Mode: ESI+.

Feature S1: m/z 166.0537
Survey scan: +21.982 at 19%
Strong (over 25%) | 56.050 [C3H6N+] 74.024 [C2H4NO2+ loss of C3H8OS]
Weak (up to 25%) | 75.026 102.055 [C4H8NO2+ (piece *CCC(N)C(=O)O)] 149.027 [C5H9O3S+ loss of NH3] 166.054 [C5H12NO3S+ precursor]
Interpretation: Putatively Methionine sulfoxide (C5H11NO3S, [M+H]+): NC(CCS(C)=O)C(=O)O. (Organic acids and derivatives / Carboxylic acids and derivatives). Elutes at 519 s. Energy setting: 30.

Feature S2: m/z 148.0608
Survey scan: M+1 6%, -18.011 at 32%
Strong (over 25%) | 84.045 [C4H6NO+ loss of CH2O2 + H2O] 102.055 [C4H8NO2+ loss of CH2O2] 130.050 [C5H8NO3+ loss of H2O]
Weak (up to 25%) | 148.061 [C5H10NO4+ precursor]
Interpretation: C5H9NO4, seen as [M+H]+. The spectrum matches glutamic acid, NC(CCC(=O)O)C(=O)O (MSI level 2). Belongs to Organic acids and derivatives > Carboxylic acids and derivatives. Elutes at 533 s. Energy setting: 30.

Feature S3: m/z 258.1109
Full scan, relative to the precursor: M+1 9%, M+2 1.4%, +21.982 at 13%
Strong (over 25%) | 104.107 [C5H14NO+] 258.111 [C8H21NO6P+ precursor]
Weak (up to 25%) | 86.097 [C5H12N+] 125.000 [C2H6O4P+] 184.074 [C5H15NO4P+ loss of C3H6O2]
Interpretation: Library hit: Glycero-3-phosphocholine; C8H21NO6P; [M]+; C[N+](C)(C)CCOP(=O)(O)OCC(O)CO. (Lipids and lipid-like molecules / Glycerophospholipids). Elutes at 524 s. Energy setting: 30.

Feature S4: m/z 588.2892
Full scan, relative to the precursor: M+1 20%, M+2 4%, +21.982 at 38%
Strong (over 25%) | 70.065 [C4H8N+] 245.114 [C10H17N2O5+]
Weak (up to 25%) | 74.060 [C3H8NO+] 86.096 [C5H12N+] 215.140 [C10H19N2O3+] 243.134 [C11H19N2O4+] 326.171 [C15H24N3O5+] 346.162 [C14H24N3O7+]
Interpretation: Ion C25H42N5O11+, likely [M+H]+ of C25H41N5O11; structure open. Likely class: Polypeptides. (p = 0.98). Elutes at 520 s. Energy setting: 30.
Structure candidates for C25H41N5O11 [M+H]+, most likely first: CCC(C)C(NC(=O)C(N)CCC(=O)O)C(=O)NC(C(=O)N1CCCC1C(=O)NC(CCC(=O)O)C(=O)O)C(C)O (in silico), p=0.14; CC(C)CC(NC(=O)C(N)CCC(=O)O)C(=O)NC(C(=O)N1CCCC1C(=O)NC(CCC(=O)O)C(=O)O)C(C)O (in silico), p=0.04; something else, p=0.82

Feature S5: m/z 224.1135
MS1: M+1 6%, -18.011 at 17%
Strong (over 25%) | 188.092 [C8H14NO4+ loss of 2 H2O] 206.103 [C8H16NO5+ loss of H2O]
Weak (up to 25%) | 62.061 [C2H8NO+] 74.060 [C3H8NO+] 86.060 [C4H8NO+] 97.029 [C5H5O2+] 128.071 [C6H10NO2+ loss of C2H8O4] 158.082 [C7H12NO3+ loss of CH6O3] 170.082 [C8H12NO3+ loss of 3 H2O] 200.973 224.112 [C8H18NO6+ precursor]
Interpretation: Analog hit: a known compound | CC(NC(C=O)C(O)C(O)C(O)CO)C(O)O | [M+H]+ | delta -30.0106 | -CH2O. Ion C8H18NO6+, neutral C8H17NO6. Treat the relationship as a lead only. Elutes at 514 s. Energy setting: 30.

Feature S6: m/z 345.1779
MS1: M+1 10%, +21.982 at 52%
Strong (over 25%) | 70.065 [C4H8N+] 141.103 [C7H13N2O+] 169.098 [C8H13N2O2+] 345.178 [C14H25N4O6+ precursor]
Weak (up to 25%) | 159.077 [C6H11N2O3+] 177.088 [C6H13N2O4+] 187.108 [C8H15N2O3+] 226.120 [C10H16N3O3+] 230.114 [C9H16N3O4+] 327.169
Interpretation: Ion C14H25N4O6+, likely [M+H]+ of C14H24N4O6; structure open. Likely class: Polypeptides. (p = 1.00). Elutes at 515 s. Energy setting: 30.
Structure candidates for C14H24N4O6 [M+H]+, most likely first: CC(NC(=O)C1CCCN1)C(=O)NCC(=O)NC(C(=O)O)C(C)O (in silico), p=0.17; something else, p=0.83

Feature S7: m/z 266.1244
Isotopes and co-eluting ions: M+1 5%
Strong (over 25%) | 248.114 [C10H18NO6+ loss of H2O]
Weak (up to 25%) | 86.060 [C4H8NO+] 87.044 98.060 [C5H8NO+] 104.071 [C4H10NO2+] 116.071 [C5H10NO2+] 151.048 152.033 169.059 182.081 [C9H12NO3+ loss of CH8O4] 212.093 [C10H14NO4+ loss of 3 H2O] 230.103 [C10H16NO5+ loss of 2 H2O]
Interpretation: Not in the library, but it fragments like a known compound (O=CC(NCC(O)CO)C(O)C(O)C(O)CO) offset by +12.0000 = +C. So [M+H]+ of C10H19NO7. Treat the relationship as a lead only. Elutes at 522 s. Energy setting: 30.

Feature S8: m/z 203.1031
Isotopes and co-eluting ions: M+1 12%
Strong (over 25%) | 70.065 [C4H8N+] 203.103 [C8H15N2O4+ precursor]
Weak (up to 25%) | 60.045 [C2H6NO+] 116.071 [C5H10NO2+ loss of C3H5NO2]
Interpretation: Ion C8H15N2O4+, likely [M+H]+ of C8H14N2O4; structure open. Likely class: Carboxylic acids and derivatives. (p = 1.00). Elutes at 523 s. Energy setting: 30.

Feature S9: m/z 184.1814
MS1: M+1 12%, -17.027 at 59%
Strong (over 25%) | 72.081 [C4H10N+] 86.097 [C5H12N+ loss of C5H10N2] 113.108 [C6H13N2+ loss of C4H9N]
Weak (up to 25%) | 60.081 [C3H10N+] 96.081 [C6H10N+ loss of C4H12N2] 125.000 139.123 [C8H15N2+ loss of C2H7N] 184.182 [C10H22N3+ precursor]
Interpretation: Ion formula C10H22N3+; adduct and structure open. (p = 1.00). Elutes at 523 s. Energy setting: 30.

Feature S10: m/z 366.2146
Strong (over 25%) | 110.072 [C5H8N3+] 156.077 [C6H10N3O2+] 203.053 204.057 253.130 [C11H17N4O3+]
Weak (up to 25%) | 70.065 [C4H8N+] 86.097 [C5H12N+] 183.150 [C10H19N2O+] 211.145 [C11H19N2O2+] 235.120 [C11H15N4O2+] 276.079 366.215 [C17H28N5O4+ precursor]
Interpretation: Ion C17H28N5O4+, likely [M+H]+ of C17H27N5O4; structure open. (p = 0.96). Elutes at 527 s. Energy setting: 30.
Structure candidates for C17H27N5O4 [M+H]+, most likely first: CC(C)CC(N)C(=O)N1CCCC1C(=O)NC(Cc1cnc[nH]1)C(=O)O, p=0.49; CCC(C)C(N)C(=O)N1CCCC1C(=O)NC(Cc1cnc[nH]1)C(=O)O, p=0.06; something else, p=0.45

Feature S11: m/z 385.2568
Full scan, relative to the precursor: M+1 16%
Strong (over 25%) | 385.257 [C17H33N6O4+ precursor]
Weak (up to 25%) | 60.056 70.065 [C4H8N+] 86.097 [C5H12N+] 112.087 [C5H10N3+] 114.103 [C5H12N3+] 115.087 [C5H11N2O+] 116.071 [C5H10NO2+] 140.082 [C6H10N3O+] 157.109 [C6H13N4O+] 158.093 [C6H12N3O2+] 175.120 [C6H15N4O2+] 183.149 [C10H19N2O+] 211.145 [C11H19N2O2+] 225.171 229.155 [C11H21N2O3+] 242.198 253.165 255.146 [C11H19N4O3+] 270.193 272.173 [C11H22N5O3+] 288.204 349.234 367.245 368.230 [C17H30N5O4+ loss of NH3]
Interpretation: [M+H]+ of C17H32N6O4; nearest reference CCC(C)C(N)C(=O)N1CCCC1C(=O)NC(CCCN=C(N)N)C(=O)O, or a close isomer. Elutes at 531 s. Energy setting: 30.

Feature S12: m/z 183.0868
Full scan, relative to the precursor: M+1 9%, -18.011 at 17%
Strong (over 25%) | 69.034 [C4H5O+] 83.049 [C5H7O+] 85.029 [C4H5O2+ loss of C2H10O4] 111.044 [C6H7O2+ loss of H8O4] 129.055 [C6H9O3+ loss of 3 H2O]
Weak (up to 25%) | 55.018 [C3H3O+] 55.055 [C4H7+] 57.034 [C3H5O+] 61.029 [C2H5O2+] 71.049 [C4H7O+] 73.029 [C3H5O2+] 81.034 [C5H5O+] 87.044 [C4H7O2+ loss of C2H8O4] 91.039 [C3H7O3+ loss of C3H8O3] 99.044 [C5H7O2+ loss of CH8O4] 103.039 [C4H7O3+ loss of C2H8O3] 111.092 113.964 131.975 140.127 147.066 [C6H11O4+ loss of 2 H2O] 155.975 177.957
Interpretation: Level 3: C6H14O6 | [M+H]+ | Mannitol or isomer | OC(C(O)CO)C(O)C(O)CO. Class: Organic oxygen compounds > Organooxygen compounds. Elutes at 529 s. Energy setting: 30.

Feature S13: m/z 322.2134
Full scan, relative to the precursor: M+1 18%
Strong (over 25%) | 84.081 [C5H10N+] 175.144 [C8H19N2O2+] 322.213 [C17H28N3O3+ precursor]
Weak (up to 25%) | 120.081 [C8H10N+] 130.086 [C6H12NO2+] 166.054 [C11H6N2+•] 198.108 198.128 [C14H16N+] 277.156 [C15H21N2O3+ loss of C2H7N] 287.178
Interpretation: Ion C17H28N3O3+, likely [M+H]+ of C17H27N3O3; structure open. (p = 0.74). Elutes at 514 s. Energy setting: 30.

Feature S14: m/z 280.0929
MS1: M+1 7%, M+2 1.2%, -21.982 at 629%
Strong (over 25%) | 104.107 [C5H14NO+ choline] 221.019 [C5H11NaO6P+ (piece *CCOP(=O)([O-])OCC(O)CO)] 280.093 [C8H20NNaO6P+ precursor]
Weak (up to 25%) | 86.097 [C5H12N+]
Interpretation: Best structure, with high confidence: Glycero-3-phosphocholine, C[N+](C)(C)CCOP(=O)([O-])OCC(O)CO (C8H20NO6P, [M+Na]+). Likely class: Glycerophospholipids. (p = 0.98). Elutes at 525 s. Energy setting: 30.
Structure candidates for C8H20NO6P [M+Na]+, most likely first: Glycero-3-phosphocholine, C[N+](C)(C)CCOP(=O)([O-])OCC(O)CO, p=0.98; something else, p=0.02

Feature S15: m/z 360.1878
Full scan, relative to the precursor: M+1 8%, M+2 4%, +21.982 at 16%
Strong (over 25%) | 85.029 [C4H5O2+] 86.097 97.029 [C5H5O2+] 127.039 [C6H7O3+] 145.050 [C6H9O4+] 163.061 [C6H11O5+] 200.140
Weak (up to 25%) | 69.034 [C4H5O+] 133.061 180.087 [C6H14NO5+] 183.112 228.136
Interpretation: Ion formula C13H30NO10+; adduct and structure open. (p = 0.95). Elutes at 518 s. Energy setting: 30.

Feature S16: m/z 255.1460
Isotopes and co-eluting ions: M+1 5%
Strong (over 25%) | 110.072 [C5H8N3+] 255.146 [C11H19N4O3+ precursor]
Weak (up to 25%) | 138.067 [C6H8N3O+] 156.077 [C6H10N3O2+ loss of C5H9NO] 209.140 [C10H17N4O+ loss of CH2O2] 237.135 [C11H17N4O2+ loss of H2O]
Interpretation: C11H18N4O3, [M+H]+: histidyl-dl-valine or an isomer (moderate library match). NC(Cc1c[nH]cn1)C(=O)NC(C(=O)O)C(C)C. Belongs to Carboxylic acids and derivatives. Elutes at 527 s. Energy setting: 30.

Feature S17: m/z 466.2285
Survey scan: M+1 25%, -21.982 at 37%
Strong (over 25%) | 466.229 [C19H33N5NaO7+ precursor]
Weak (up to 25%) | 63.071 70.065 [C4H8N+] 138.054 [C5H9NNaO2+] 197.091 [C7H11N5O2+•] 241.116 [C9H18N2NaO4+] 266.112 [C10H17N3NaO4+] 276.135 [C14H18N3O3+] 289.038 294.143 [C12H21N3NaO4+] 320.159 [C14H23N3NaO4+] 338.169 [C14H25N3NaO5+] 377.180 [C16H26N4NaO5+ loss of C3H7NO2] 405.175 [C17H26N4NaO6+ loss of C2H7NO] 421.208 422.202 [C17H29N5NaO6+ loss of C2H4O] 449.202 [C19H30N4NaO7+ loss of NH3]
Interpretation: Ion C19H33N5NaO7+, likely [M+Na]+ of C19H33N5O7; structure open. (p = 0.99). Elutes at 520 s. Energy setting: 30.

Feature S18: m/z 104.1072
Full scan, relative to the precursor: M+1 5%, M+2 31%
Strong (over 25%) | 104.107 [C5H14NO+ precursor]
Weak (up to 25%) | 58.065 [C3H8N+ loss of C2H6O] 60.081 [C3H10N+ loss of C2H4O] 62.929
Interpretation: Ion formula C5H14NO+; adduct and structure open. Likely class: Organonitrogen compounds. May be an in-source fragment. (p = 1.00). Elutes at 523 s. Energy setting: 30.

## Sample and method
Organism: Homo sapiens
MS platform: Thermo Q Exactive Plus Orbitrap
Sample: material: jejunum lumen supernatant; method: HILIC, positive mode; time: time point 7; factor: Time point 7
Title: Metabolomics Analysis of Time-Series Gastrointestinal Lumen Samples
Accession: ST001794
